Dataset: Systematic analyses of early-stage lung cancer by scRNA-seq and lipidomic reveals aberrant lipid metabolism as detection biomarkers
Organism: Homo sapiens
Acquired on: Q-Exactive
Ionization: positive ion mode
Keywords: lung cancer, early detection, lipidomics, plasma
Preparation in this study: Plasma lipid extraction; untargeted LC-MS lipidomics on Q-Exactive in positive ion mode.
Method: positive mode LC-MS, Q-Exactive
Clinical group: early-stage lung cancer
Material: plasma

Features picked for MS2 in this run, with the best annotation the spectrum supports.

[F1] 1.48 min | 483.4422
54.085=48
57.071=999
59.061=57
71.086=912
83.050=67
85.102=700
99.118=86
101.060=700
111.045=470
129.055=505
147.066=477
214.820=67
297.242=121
C30H59O4+; most likely C30H58O4 as [M+H]+. No structure assigned. Likely class: Fatty Acyls.
Annotated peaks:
57.071 C4H9+
71.086 C5H11+
83.050 C5H7O+
85.102 C6H13+
99.118 C7H15+
101.060 C5H9O2+
111.045 C6H7O2+
129.055 C6H9O3+
147.066 C6H11O4+
297.242 C18H33O3+
Ranked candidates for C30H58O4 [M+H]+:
bis(10-methylundecyl) hexanedioate, CC(C)CCCCCCCCCOC(=O)CCCCC(=O)OCCCCCCCCCC(C)C, p=0.24
didodecyl hexanedioate, CCCCCCCCCCCCOC(=O)CCCCC(=O)OCCCCCCCCCCCC, p=0.09
bis(2-ethyldecyl) hexanedioate, CCCCCCCCC(CC)COC(=O)CCCCC(=O)OCC(CC)CCCCCCCC, p=0.05
bis(2-butyloctyl) hexanedioate, CCCCCCC(CCCC)COC(=O)CCCCC(=O)OCC(CCCC)CCCCCC, p=0.04
none of these, p=0.58

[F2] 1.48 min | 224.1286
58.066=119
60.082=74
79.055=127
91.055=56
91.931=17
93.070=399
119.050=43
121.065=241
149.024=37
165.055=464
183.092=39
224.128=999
The ion is C12H18NO3+.
Annotated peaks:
58.066 C3H8N+
60.082 C3H10N+
79.055 C6H7+
91.055 C7H7+
93.070 C7H9+
119.050 C8H7O+
121.065 C8H9O+
165.055 C9H9O3+ loss of C3H9N
224.128 C12H18NO3+ precursor
Ranked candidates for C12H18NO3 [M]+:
tyrosine betaine, C[N+](C)(C)C(Cc1ccc(O)cc1)C(=O)O, p=0.10
C[N+](C)(C)CC(OC(=O)O)c1ccccc1 (in silico), p=0.05
none of these, p=0.85

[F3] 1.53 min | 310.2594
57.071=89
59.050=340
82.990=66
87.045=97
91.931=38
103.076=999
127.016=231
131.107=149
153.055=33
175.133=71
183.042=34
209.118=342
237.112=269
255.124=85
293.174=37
C15H36NO5+; most likely C15H32O5 as [M+NH4]+. No structure assigned. Likely class: Organooxygen compounds.
Annotated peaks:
57.071 C4H9+
59.050 C3H7O+
87.045 C4H7O2+
103.076 C5H11O2+
131.107 C7H15O2+
Ranked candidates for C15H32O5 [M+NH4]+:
CCCCOCCOCCOCOCCOCCCC (in silico), p=0.19
none of these, p=0.81

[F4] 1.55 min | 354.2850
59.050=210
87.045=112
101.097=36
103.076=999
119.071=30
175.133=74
C17H40NO6+; most likely C17H36O6 as [M+NH4]+. No structure assigned. Likely class: Organooxygen compounds.
Annotated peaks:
59.050 C3H7O+
87.045 C4H7O2+
103.076 C5H11O2+
175.133 C9H19O3+
Ranked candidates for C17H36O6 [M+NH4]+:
CCCCOCCOCCOCOCCOCCOCCCC, p=0.42
none of these, p=0.58

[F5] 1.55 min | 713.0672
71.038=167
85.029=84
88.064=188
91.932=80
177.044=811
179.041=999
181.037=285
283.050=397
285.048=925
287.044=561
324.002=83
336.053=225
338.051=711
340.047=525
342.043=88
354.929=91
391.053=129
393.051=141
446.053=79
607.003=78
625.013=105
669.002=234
Not annotated.

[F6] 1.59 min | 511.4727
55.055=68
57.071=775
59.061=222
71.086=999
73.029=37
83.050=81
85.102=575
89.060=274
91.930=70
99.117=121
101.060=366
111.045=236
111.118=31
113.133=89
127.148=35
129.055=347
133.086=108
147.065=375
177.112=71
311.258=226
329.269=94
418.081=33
The ion is C32H63O4+. Likely class: Fatty Acyls.
Annotated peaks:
55.055 C4H7+
57.071 C4H9+
71.086 C5H11+
83.050 C5H7O+
85.102 C6H13+
99.117 C7H15+
101.060 C5H9O2+
111.045 C6H7O2+
113.133 C8H17+
129.055 C6H9O3+
147.065 C6H11O4+
311.258 C19H35O3+
329.269 C19H37O4+

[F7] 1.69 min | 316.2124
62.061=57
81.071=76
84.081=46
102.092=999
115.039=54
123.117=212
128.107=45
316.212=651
C16H30NO5+; most likely C16H29NO5 as [M+H]+. No structure assigned. Likely class: Fatty Acyls.
Annotated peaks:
62.061 C2H8NO+
81.071 C6H9+
84.081 C5H10N+
102.092 C5H12NO+
115.039 C5H7O3+
123.117 C9H15+
128.107 C7H14NO+
316.212 C16H30NO5+ precursor
Ranked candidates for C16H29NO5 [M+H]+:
COC(=O)CCC(=O)OCCN1C(C)(C)CC(O)CC1(C)C, p=0.11
CC1(C)CC(OC(=O)CCCC(=O)O)CC(C)(C)N1CCO (in silico), p=0.03
COC(=O)CCC(=O)OC1CC(C)(C)N(CCO)C(C)(C)C1 (in silico), p=0.03
none of these, p=0.83

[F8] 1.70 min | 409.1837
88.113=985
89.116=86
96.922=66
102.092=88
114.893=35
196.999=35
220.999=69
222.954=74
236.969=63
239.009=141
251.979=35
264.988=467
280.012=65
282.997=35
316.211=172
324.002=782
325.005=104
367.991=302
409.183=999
No confident match or formula.

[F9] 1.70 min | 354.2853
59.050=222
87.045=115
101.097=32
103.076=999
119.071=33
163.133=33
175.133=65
C17H40NO6+; most likely C17H36O6 as [M+NH4]+. No structure assigned. Likely class: Organooxygen compounds.
Annotated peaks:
59.050 C3H7O+
87.045 C4H7O2+
103.076 C5H11O2+
175.133 C9H19O3+
Ranked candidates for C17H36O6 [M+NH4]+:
CCCCOCCOCCOCOCCOCCOCCCC, p=0.42
none of these, p=0.58

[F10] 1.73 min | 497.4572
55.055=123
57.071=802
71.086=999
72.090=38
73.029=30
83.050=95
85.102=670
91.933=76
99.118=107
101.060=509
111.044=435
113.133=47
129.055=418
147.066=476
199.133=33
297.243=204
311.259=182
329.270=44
The ion is C31H61O4+. Likely class: Fatty Acyls.
Annotated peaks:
55.055 C4H7+
57.071 C4H9+
71.086 C5H11+
83.050 C5H7O+
85.102 C6H13+
99.118 C7H15+
101.060 C5H9O2+
111.044 C6H7O2+
113.133 C8H17+
129.055 C6H9O3+
147.066 C6H11O4+
297.243 C18H33O3+
311.259 C19H35O3+
329.270 C19H37O4+

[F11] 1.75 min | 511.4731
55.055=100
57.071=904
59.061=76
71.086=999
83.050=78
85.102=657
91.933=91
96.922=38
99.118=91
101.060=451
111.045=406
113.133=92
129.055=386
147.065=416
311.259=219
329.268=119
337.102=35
The ion is C32H63O4+. Likely class: Fatty Acyls.
Annotated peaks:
55.055 C4H7+
57.071 C4H9+
71.086 C5H11+
83.050 C5H7O+
85.102 C6H13+
99.118 C7H15+
101.060 C5H9O2+
111.045 C6H7O2+
113.133 C8H17+
129.055 C6H9O3+
147.065 C6H11O4+
311.259 C19H35O3+
329.268 C19H37O4+

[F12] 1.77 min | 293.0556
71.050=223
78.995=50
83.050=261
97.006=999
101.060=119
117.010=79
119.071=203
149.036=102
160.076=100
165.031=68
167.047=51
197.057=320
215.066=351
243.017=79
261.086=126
C7H19O8P2+; most likely C7H18O8P2 as [M+H]+. No structure assigned. Likely class: Organic phosphonic acids and derivatives.
Annotated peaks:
71.050 C4H7O+
83.050 C5H7O+
97.006 CH6O3P+
101.060 C5H9O2+
119.071 C5H11O3+
149.036 C5H10O3P+
165.031 C5H10O4P+
167.047 C5H12O4P+
197.057 C6H14O5P+ loss of CH5O3P
Ranked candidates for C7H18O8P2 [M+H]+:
CP(=O)(O)OCC(CO)(CO)COP(C)(=O)O, p=0.46
none of these, p=0.54

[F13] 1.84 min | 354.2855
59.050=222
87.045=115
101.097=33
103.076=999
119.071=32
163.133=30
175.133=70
C17H40NO6+; most likely C17H36O6 as [M+NH4]+. No structure assigned. Likely class: Organooxygen compounds.
Annotated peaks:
59.050 C3H7O+
87.045 C4H7O2+
103.076 C5H11O2+
175.133 C9H19O3+
Ranked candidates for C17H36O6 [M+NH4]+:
CCCCOCCOCCOCOCCOCCOCCCC, p=0.42
none of these, p=0.58

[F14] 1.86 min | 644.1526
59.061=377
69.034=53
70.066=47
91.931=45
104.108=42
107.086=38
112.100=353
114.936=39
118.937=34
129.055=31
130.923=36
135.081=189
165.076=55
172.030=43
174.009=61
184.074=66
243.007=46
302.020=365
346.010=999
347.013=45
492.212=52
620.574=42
Not annotated.

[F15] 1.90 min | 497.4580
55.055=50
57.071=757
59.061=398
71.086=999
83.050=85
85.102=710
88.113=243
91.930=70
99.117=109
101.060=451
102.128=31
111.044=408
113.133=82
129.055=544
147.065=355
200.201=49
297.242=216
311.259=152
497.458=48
The ion is C31H61O4+. Likely class: Fatty Acyls.
Annotated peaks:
55.055 C4H7+
57.071 C4H9+
71.086 C5H11+
83.050 C5H7O+
85.102 C6H13+
99.117 C7H15+
101.060 C5H9O2+
111.044 C6H7O2+
113.133 C8H17+
129.055 C6H9O3+
147.065 C6H11O4+
297.242 C18H33O3+
311.259 C19H35O3+
497.458 C31H61O4+ precursor

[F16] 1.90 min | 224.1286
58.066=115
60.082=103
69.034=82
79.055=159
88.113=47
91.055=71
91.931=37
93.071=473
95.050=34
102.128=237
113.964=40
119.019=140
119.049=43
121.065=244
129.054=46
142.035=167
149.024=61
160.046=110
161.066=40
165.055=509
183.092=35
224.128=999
The ion is C12H18NO3+.
Annotated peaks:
58.066 C3H8N+
60.082 C3H10N+
69.034 C4H5O+
79.055 C6H7+
88.113 C5H14N+
91.055 C7H7+
93.071 C7H9+
95.050 C6H7O+
119.049 C8H7O+
121.065 C8H9O+
129.054 C6H9O3+ loss of C6H9N
165.055 C9H9O3+ loss of C3H9N
224.128 C12H18NO3+ precursor

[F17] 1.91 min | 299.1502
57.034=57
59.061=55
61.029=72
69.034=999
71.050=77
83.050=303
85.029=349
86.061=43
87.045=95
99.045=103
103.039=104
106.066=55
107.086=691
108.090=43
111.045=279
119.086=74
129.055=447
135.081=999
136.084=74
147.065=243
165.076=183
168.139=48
C15H23O6+; most likely C15H22O6 as [M+H]+. No structure assigned.
Annotated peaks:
57.034 C3H5O+
61.029 C2H5O2+
69.034 C4H5O+
71.050 C4H7O+
83.050 C5H7O+
85.029 C4H5O2+
87.045 C4H7O2+
99.045 C5H7O2+
103.039 C4H7O3+
107.086 C8H11+
111.045 C6H7O2+
119.086 C9H11+
129.055 C6H9O3+
135.081 C9H11O+
147.065 C6H11O4+
165.076 C6H13O5+
Ranked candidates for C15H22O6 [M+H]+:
Cc1ccc(C2OCC(O)C(C(O)C(O)CO)O2)cc1C, p=0.14
Cc1ccc(C2OC(CO)C(O)C(C(O)CO)O2)cc1C, p=0.11
Cc1ccc(C2OCC(O)C(C(O)C(O)CO)O2)c(C)c1, p=0.05
none of these, p=0.70

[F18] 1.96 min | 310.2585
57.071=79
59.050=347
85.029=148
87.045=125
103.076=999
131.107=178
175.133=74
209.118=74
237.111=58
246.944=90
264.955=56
C15H36NO5+; most likely C15H32O5 as [M+NH4]+. No structure assigned. Likely class: Organooxygen compounds.
Annotated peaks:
57.071 C4H9+
59.050 C3H7O+
85.029 C4H5O2+
87.045 C4H7O2+
103.076 C5H11O2+
131.107 C7H15O2+
Ranked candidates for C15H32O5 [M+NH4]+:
CCCCOCCOCCOCOCCOCCCC (in silico), p=0.19
none of these, p=0.81

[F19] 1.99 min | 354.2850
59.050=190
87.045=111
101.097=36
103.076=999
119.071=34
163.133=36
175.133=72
C17H40NO6+; most likely C17H36O6 as [M+NH4]+. No structure assigned. Likely class: Organooxygen compounds.
Annotated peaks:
59.050 C3H7O+
87.045 C4H7O2+
103.076 C5H11O2+
175.133 C9H19O3+
Ranked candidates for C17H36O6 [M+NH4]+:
CCCCOCCOCCOCOCCOCCOCCCC, p=0.42
none of these, p=0.58

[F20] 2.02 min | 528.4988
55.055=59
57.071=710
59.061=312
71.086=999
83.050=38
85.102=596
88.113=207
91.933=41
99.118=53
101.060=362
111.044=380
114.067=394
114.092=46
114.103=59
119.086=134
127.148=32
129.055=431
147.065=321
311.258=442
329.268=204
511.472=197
The ion is C32H66NO4+. Likely class: Fatty Acyls.
Annotated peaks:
55.055 C4H7+
57.071 C4H9+
71.086 C5H11+
85.102 C6H13+
99.118 C7H15+
101.060 C5H9O2+
111.044 C6H7O2+
119.086 C9H11+
129.055 C6H9O3+
147.065 C6H11O4+
329.268 C19H37O4+
511.472 C32H63O4+ loss of NH3

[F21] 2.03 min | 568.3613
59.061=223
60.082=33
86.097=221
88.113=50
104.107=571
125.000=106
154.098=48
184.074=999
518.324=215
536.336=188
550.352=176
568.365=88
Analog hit: LPC 18:1 | [M]+ | delta +46.0055 | +CH2O2. 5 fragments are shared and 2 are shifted. That gives C27H55NO9P+. Treat the relationship as a lead only.
Annotated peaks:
60.082 C3H10N+
86.097 C5H12N+
104.107 C5H14NO+
125.000 C2H6O4P+
184.074 C5H15NO4P+
550.352 C27H53NO8P+ loss of H2O
568.365 C27H55NO9P+ precursor

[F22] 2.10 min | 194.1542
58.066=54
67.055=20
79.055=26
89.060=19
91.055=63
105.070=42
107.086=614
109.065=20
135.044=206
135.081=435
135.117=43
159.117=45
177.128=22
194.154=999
The ion is C12H20NO+.
Annotated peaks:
58.066 C3H8N+
79.055 C6H7+
91.055 C7H7+
105.070 C8H9+ loss of C4H11NO
107.086 C8H11+ loss of C4H9NO
135.081 C9H11O+ loss of C3H9N
135.117 C10H15+ loss of C2H5NO
159.117 C12H15+ loss of H2O + NH3
194.154 C12H20NO+ precursor

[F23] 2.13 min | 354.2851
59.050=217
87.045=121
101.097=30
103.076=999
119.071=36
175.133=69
C17H40NO6+; most likely C17H36O6 as [M+NH4]+. No structure assigned. Likely class: Organooxygen compounds.
Annotated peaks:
59.050 C3H7O+
87.045 C4H7O2+
103.076 C5H11O2+
175.133 C9H19O3+
Ranked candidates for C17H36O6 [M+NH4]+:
CCCCOCCOCCOCOCCOCCOCCCC, p=0.42
none of these, p=0.58

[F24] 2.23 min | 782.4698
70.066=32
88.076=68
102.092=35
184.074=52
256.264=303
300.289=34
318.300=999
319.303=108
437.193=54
Unassigned.

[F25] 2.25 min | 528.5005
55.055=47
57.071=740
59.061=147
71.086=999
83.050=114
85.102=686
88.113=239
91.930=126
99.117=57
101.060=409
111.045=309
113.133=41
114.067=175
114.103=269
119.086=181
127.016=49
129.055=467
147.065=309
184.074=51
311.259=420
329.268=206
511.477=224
The ion is C32H66NO4+. Likely class: Fatty Acyls.
Annotated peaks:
55.055 C4H7+
57.071 C4H9+
71.086 C5H11+
83.050 C5H7O+
85.102 C6H13+
99.117 C7H15+
101.060 C5H9O2+
111.045 C6H7O2+
113.133 C8H17+
119.086 C9H11+
129.055 C6H9O3+
147.065 C6H11O4+
329.268 C19H37O4+
511.477 C32H63O4+ loss of NH3
